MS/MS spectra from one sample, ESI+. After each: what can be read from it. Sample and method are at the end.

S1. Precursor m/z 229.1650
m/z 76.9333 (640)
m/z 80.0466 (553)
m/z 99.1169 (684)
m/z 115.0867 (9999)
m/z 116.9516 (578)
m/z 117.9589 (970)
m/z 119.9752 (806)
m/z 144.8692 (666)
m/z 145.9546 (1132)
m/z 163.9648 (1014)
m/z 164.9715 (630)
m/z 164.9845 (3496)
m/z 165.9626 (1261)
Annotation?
Ion formula C10H21N4O2+; adduct and structure open. (p = 0.99). Retention 7.5 min.
Fragment ions: 115.0867 C5H11N2O+ (C5H10N2O lost); 99.1169 C7H15+ (C3H6N4O2 lost)

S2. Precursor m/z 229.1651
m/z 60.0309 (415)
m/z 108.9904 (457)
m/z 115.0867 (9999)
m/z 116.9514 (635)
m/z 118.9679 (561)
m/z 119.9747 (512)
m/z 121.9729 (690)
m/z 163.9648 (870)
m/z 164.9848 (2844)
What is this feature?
Ion formula C10H21N4O2+; adduct and structure open. (p = 0.99). Retention 7.7 min.
Fragment ions: 115.0867 C5H11N2O+ (C5H10N2O lost)

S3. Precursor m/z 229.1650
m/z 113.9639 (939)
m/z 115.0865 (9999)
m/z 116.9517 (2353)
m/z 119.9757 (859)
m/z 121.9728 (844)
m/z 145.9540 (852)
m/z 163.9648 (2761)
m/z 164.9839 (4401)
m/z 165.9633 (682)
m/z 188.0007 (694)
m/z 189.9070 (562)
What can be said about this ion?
Ion formula C10H21N4O2+; adduct and structure open. (p = 0.99). Retention 7.6 min.
Fragment ions: 115.0865 C5H11N2O+ (C5H10N2O lost)

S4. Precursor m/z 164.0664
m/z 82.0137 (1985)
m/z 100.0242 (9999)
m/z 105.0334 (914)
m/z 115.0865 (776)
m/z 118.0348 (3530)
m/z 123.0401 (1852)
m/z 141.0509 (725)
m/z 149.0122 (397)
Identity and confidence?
No annotation. Retention 7.3 min.

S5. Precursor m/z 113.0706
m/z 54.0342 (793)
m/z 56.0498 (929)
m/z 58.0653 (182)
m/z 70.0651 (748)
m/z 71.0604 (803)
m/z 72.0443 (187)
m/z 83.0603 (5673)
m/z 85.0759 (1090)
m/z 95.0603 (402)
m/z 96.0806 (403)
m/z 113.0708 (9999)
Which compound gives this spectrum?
Ion formula C5H9N2O+; adduct and structure open. (p = 1.00). Retention 8.2 min.
Fragment ions: 113.0708 C5H9N2O+ precursor; 95.0603 C5H7N2+ (H2O lost); 85.0759 C4H9N2+ (CO lost); 83.0603 C4H7N2+ (CH2O lost); 71.0604 C3H7N2+ (C2H2O lost); 70.0651 C4H8N+ (HNCO lost); 56.0498 C3H6N+ (C2H3NO lost); 54.0342 C3H4N+ (C2H5NO lost)

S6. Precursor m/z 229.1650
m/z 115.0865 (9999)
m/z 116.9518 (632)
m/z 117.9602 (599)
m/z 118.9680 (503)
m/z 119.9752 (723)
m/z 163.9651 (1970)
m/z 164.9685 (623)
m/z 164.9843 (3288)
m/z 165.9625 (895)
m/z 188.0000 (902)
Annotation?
Ion formula C10H21N4O2+; adduct and structure open. (p = 0.99). Retention 7.4 min.
Fragment ions: 115.0865 C5H11N2O+ (C5H10N2O lost)

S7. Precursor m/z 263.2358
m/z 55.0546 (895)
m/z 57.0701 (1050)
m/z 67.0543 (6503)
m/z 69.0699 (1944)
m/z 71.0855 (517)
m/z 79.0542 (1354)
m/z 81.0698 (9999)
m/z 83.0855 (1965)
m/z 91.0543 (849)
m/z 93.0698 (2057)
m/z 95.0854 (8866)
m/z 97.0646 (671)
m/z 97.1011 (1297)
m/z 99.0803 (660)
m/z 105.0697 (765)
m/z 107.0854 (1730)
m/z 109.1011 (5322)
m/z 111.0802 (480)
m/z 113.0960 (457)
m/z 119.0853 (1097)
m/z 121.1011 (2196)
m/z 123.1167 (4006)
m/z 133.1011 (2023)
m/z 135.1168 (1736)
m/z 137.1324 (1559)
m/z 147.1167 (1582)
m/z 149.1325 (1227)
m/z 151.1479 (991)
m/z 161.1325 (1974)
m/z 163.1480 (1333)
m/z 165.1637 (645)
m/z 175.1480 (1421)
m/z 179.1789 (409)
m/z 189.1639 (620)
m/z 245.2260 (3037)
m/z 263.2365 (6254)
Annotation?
Ion formula C18H31O+; adduct and structure open. Class: Fatty Acyls. (p = 1.00). Retention 8.1 min.
Fragment ions: 263.2365 C18H31O+ precursor; 245.2260 C18H29+ (H2O lost); 189.1639 C14H21+ (C4H10O lost); 179.1789 C13H23+ (C5H8O lost); 175.1480 C13H19+ (C5H12O lost); 165.1637 C12H21+ (C6H10O lost); 163.1480 C12H19+ (C6H12O lost); 161.1325 C12H17+ (C6H14O lost); 151.1479 C11H19+ (C7H12O lost); 149.1325 C11H17+ (C7H14O lost); 147.1167 C11H15+ (C7H16O lost); 137.1324 C10H17+ (C8H14O lost); 135.1168 C10H15+ (C8H16O lost); 133.1011 C10H13+ (C8H18O lost); 123.1167 C9H15+ (C9H16O lost); 121.1011 C9H13+ (C9H18O lost); 119.0853 C9H11+ (C9H20O lost); 113.0960 C7H13O+ (C11H18 lost); 111.0802 C7H11O+ (C11H20 lost); 109.1011 C8H13+ (C10H18O lost); 107.0854 C8H11+ (C10H20O lost); 105.0697 C8H9+ (C10H22O lost); 99.0803 C6H11O+ (C12H20 lost); 97.1011 C7H13+ (C11H18O lost); 97.0646 C6H9O+ (C12H22 lost); 95.0854 C7H11+ (C11H20O lost); 93.0698 C7H9+ (C11H22O lost); 91.0543 C7H7+ (C11H24O lost); 83.0855 C6H11+ (C12H20O lost); 81.0698 C6H9+ (C12H22O lost); 79.0542 C6H7+ (C12H24O lost); 71.0855 C5H11+ (C13H20O lost); 69.0699 C5H9+ (C13H22O lost); 67.0543 C5H7+ (C13H24O lost); 57.0701 C4H9+; 55.0546 C4H7+

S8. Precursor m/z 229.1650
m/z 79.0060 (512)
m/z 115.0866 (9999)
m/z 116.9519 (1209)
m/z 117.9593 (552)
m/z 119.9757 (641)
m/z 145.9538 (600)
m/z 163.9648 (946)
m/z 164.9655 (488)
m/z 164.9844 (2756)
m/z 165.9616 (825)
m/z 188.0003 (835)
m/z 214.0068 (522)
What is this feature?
Ion formula C10H21N4O2+; adduct and structure open. (p = 0.99). Retention 7.9 min.
Fragment ions: 115.0866 C5H11N2O+ (C5H10N2O lost)

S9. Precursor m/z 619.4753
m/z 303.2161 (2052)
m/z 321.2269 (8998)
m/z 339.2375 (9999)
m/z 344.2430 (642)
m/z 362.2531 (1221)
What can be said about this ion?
No confident match or formula. Retention 7.3 min.

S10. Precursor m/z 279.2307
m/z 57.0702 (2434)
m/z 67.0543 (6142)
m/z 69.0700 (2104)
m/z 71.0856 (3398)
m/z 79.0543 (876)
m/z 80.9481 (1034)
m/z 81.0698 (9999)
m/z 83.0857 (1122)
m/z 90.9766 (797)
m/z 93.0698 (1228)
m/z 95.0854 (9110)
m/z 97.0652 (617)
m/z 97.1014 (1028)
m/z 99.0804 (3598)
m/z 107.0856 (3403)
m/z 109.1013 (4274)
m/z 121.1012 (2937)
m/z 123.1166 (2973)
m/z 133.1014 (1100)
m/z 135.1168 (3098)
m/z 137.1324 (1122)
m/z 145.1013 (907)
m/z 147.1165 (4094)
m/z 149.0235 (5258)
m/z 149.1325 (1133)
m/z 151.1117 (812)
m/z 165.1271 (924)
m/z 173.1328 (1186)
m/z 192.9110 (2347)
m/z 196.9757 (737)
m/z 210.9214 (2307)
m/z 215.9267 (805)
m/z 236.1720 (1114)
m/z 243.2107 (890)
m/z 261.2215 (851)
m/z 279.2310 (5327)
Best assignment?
Ion formula C18H31O2+; adduct and structure open. (p = 1.00). Retention 7.4 min.
Fragment ions: 279.2310 C18H31O2+ precursor; 261.2215 C18H29O+ (H2O lost); 243.2107 C18H27+ (2 H2O lost); 165.1271 C11H17O+ (C7H14O lost); 151.1117 C10H15O+ (C8H16O lost); 149.1325 C11H17+ (C7H14O2 lost); 147.1165 C11H15+ (C7H16O2 lost); 145.1013 C11H13+ (C7H18O2 lost); 137.1324 C10H17+ (C8H14O2 lost); 135.1168 C10H15+ (C8H16O2 lost); 133.1014 C10H13+ (C8H18O2 lost); 123.1166 C9H15+ (C9H16O2 lost); 121.1012 C9H13+ (C9H18O2 lost); 109.1013 C8H13+ (C10H18O2 lost); 107.0856 C8H11+ (C10H20O2 lost); 99.0804 C6H11O+ (C12H20O lost); 97.1014 C7H13+ (C11H18O2 lost); 97.0652 C6H9O+ (C12H22O lost); 95.0854 C7H11+ (C11H20O2 lost); 93.0698 C7H9+ (C11H22O2 lost); 83.0857 C6H11+ (C12H20O2 lost); 81.0698 C6H9+ (C12H22O2 lost); 79.0543 C6H7+; 71.0856 C5H11+; 69.0700 C5H9+; 67.0543 C5H7+; 57.0702 C4H9+

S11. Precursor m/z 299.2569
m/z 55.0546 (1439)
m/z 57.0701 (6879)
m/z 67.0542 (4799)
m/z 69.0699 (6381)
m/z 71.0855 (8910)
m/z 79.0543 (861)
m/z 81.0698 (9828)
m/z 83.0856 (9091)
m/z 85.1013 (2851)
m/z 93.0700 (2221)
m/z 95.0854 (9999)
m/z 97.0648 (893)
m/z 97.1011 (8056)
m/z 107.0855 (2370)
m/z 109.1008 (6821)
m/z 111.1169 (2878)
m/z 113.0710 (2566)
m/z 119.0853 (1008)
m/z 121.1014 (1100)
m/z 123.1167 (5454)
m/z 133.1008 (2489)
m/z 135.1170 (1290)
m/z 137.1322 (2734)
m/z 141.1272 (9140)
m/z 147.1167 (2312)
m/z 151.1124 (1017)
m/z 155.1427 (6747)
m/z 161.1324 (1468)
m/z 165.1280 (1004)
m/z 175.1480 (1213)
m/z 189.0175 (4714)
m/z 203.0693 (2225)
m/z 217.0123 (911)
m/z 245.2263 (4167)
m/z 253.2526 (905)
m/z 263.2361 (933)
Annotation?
Ion formula C18H35O3+; adduct and structure open. (p = 1.00). Retention 7.7 min.
Fragment ions: 263.2361 C18H31O+ (2 H2O lost); 253.2526 C17H33O+ (CH2O2 lost); 245.2263 C18H29+ (3 H2O lost); 161.1324 C12H17+ (C6H18O3 lost); 155.1427 C10H19O+ (C8H16O2 lost); 151.1124 C10H15O+ (C8H20O2 lost); 147.1167 C11H15+ (C7H20O3 lost); 141.1272 C9H17O+ (C9H18O2 lost); 137.1322 C10H17+ (C8H18O3 lost); 135.1170 C10H15+ (C8H20O3 lost); 133.1008 C10H13+ (C8H22O3 lost); 123.1167 C9H15+ (C9H20O3 lost); 121.1014 C9H13+ (C9H22O3 lost); 119.0853 C9H11+ (C9H24O3 lost); 111.1169 C8H15+ (C10H20O3 lost); 109.1008 C8H13+ (C10H22O3 lost); 107.0855 C8H11+ (C10H24O3 lost); 97.1011 C7H13+; 97.0648 C6H9O+; 95.0854 C7H11+; 93.0700 C7H9+; 85.1013 C6H13+; 83.0856 C6H11+; 81.0698 C6H9+; 79.0543 C6H7+; 71.0855 C5H11+; 69.0699 C5H9+; 67.0542 C5H7+; 57.0701 C4H9+; 55.0546 C4H7+

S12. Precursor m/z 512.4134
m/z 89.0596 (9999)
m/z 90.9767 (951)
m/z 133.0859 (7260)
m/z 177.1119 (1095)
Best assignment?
C26H58NO8+; most likely C26H54O8 as [M+NH4]+. No structure assigned. Class: Organooxygen compounds. (p = 0.94). Retention 8.0 min.
Possible structures for C26H54O8 [M+NH4]+ (probability): Dodecylheptaglycol, CCCCCCCCCCCCOCCOCCOCCOCCOCCOCCOCCO: 0.30; CCCCCCCCCCC(C)OCCOCCOCCOCCOCCOCCOCCO (in silico): 0.05; other: 0.65
Fragment ions: 177.1119 C8H17O4+; 133.0859 C6H13O3+; 89.0596 C4H9O2+

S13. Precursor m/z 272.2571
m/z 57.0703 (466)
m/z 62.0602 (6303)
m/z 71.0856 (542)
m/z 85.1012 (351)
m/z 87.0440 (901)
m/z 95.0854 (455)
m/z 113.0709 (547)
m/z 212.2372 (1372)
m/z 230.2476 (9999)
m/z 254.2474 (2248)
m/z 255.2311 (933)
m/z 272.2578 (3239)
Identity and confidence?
Level 3: NAE 14:0 | C16H33NO2 | [M+H]+. Branching and the place of the chain on the backbone are not determined. Retention 7.3 min.
Fragment ions: 272.2578 C16H34NO2+ precursor; 255.2311 C16H31O2+ (NH3 lost); 254.2474 C16H32NO+ (H2O lost); 230.2476 C14H32NO+ (C2H2O lost); 212.2372 C14H30N+ (C2H4O2 lost); 95.0854 C7H11+ (C9H23NO2 lost); 87.0440 C4H7O2+ (C12H27N lost); 71.0856 C5H11+; 62.0602 C2H8NO+; 57.0703 C4H9+

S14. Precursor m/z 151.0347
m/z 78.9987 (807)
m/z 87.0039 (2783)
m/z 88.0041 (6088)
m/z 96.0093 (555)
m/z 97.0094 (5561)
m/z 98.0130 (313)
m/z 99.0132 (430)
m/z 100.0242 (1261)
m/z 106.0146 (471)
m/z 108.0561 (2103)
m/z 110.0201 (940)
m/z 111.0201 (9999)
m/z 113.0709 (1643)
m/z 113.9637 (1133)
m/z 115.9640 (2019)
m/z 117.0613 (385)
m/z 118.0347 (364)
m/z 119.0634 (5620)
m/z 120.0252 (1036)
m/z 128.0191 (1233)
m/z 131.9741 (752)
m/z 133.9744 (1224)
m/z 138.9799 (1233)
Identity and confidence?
Unassigned. Retention 7.4 min.

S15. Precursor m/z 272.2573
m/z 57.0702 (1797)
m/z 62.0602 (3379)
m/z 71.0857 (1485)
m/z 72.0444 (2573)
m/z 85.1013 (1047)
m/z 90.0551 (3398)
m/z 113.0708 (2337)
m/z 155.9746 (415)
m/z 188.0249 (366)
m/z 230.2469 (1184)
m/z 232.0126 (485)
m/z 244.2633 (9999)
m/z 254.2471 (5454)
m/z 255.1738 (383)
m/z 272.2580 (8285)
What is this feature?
Ion formula C16H34NO2+; adduct and structure open. (p = 1.00). Retention 7.5 min.
Fragment ions: 272.2580 C16H34NO2+ precursor; 254.2471 C16H32NO+ (H2O lost); 244.2633 C15H34NO+ (CO lost); 230.2469 C14H32NO+ (C2H2O lost); 90.0551 C3H8NO2+ (C13H26 lost); 85.1013 C6H13+ (C10H21NO2 lost); 72.0444 C3H6NO+; 71.0857 C5H11+; 62.0602 C2H8NO+; 57.0702 C4H9+

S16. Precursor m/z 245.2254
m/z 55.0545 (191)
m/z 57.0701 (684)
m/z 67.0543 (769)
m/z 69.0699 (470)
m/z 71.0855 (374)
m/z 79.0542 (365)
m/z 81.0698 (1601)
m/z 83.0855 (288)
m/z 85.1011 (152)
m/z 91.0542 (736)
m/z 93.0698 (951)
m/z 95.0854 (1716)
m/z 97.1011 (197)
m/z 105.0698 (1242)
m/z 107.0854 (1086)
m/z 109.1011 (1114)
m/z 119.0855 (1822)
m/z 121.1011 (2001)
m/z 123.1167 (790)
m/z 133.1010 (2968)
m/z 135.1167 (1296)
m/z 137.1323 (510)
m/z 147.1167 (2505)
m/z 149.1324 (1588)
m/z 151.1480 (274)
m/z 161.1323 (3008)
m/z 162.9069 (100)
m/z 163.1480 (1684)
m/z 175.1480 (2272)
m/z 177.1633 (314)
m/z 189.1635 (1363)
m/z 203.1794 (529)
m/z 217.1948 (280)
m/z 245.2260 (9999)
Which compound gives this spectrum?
Ion formula C18H29+; adduct and structure open. (p = 1.00). Retention 7.3 min.
Fragment ions: 245.2260 C18H29+ precursor; 217.1948 C16H25+ (C2H4 lost); 203.1794 C15H23+ (C3H6 lost); 189.1635 C14H21+ (C4H8 lost); 177.1633 C13H21+ (C5H8 lost); 175.1480 C13H19+ (C5H10 lost); 163.1480 C12H19+ (C6H10 lost); 161.1323 C12H17+ (C6H12 lost); 151.1480 C11H19+ (C7H10 lost); 149.1324 C11H17+ (C7H12 lost); 147.1167 C11H15+ (C7H14 lost); 137.1323 C10H17+ (C8H12 lost); 135.1167 C10H15+ (C8H14 lost); 133.1010 C10H13+ (C8H16 lost); 123.1167 C9H15+ (C9H14 lost); 121.1011 C9H13+ (C9H16 lost); 119.0855 C9H11+ (C9H18 lost); 109.1011 C8H13+ (C10H16 lost); 107.0854 C8H11+ (C10H18 lost); 105.0698 C8H9+ (C10H20 lost); 97.1011 C7H13+ (C11H16 lost); 95.0854 C7H11+ (C11H18 lost); 93.0698 C7H9+ (C11H20 lost); 91.0542 C7H7+ (C11H22 lost); 85.1011 C6H13+ (C12H16 lost); 83.0855 C6H11+ (C12H18 lost); 81.0698 C6H9+ (C12H20 lost); 79.0542 C6H7+ (C12H22 lost); 71.0855 C5H11+ (C13H18 lost); 69.0699 C5H9+ (C13H20 lost); 67.0543 C5H7+ (C13H22 lost); 57.0701 C4H9+ (C14H20 lost); 55.0545 C4H7+ (C14H22 lost)

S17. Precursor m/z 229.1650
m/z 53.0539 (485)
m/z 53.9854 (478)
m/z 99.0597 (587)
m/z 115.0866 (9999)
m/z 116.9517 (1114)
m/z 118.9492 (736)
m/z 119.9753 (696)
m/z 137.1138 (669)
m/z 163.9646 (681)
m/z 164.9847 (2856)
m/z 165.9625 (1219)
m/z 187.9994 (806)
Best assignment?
Ion formula C10H21N4O2+; adduct and structure open. (p = 0.99). Retention 7.8 min.
Fragment ions: 115.0866 C5H11N2O+ (C5H10N2O lost)

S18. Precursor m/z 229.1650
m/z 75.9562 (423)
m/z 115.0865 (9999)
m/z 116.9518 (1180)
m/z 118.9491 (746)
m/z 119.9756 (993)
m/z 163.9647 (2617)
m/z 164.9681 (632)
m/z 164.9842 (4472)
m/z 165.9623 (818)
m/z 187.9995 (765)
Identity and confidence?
Ion formula C10H21N4O2+; adduct and structure open. (p = 0.99). Retention 7.4 min.
Fragment ions: 115.0865 C5H11N2O+ (C5H10N2O lost)

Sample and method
Organism or sample type: Varecia variegata
Acquired on: Q Exactive
Sample metadata: method: LC-MS/MS, Q Exactive, DDA; extract: 50% methanol; material: feces
Dataset: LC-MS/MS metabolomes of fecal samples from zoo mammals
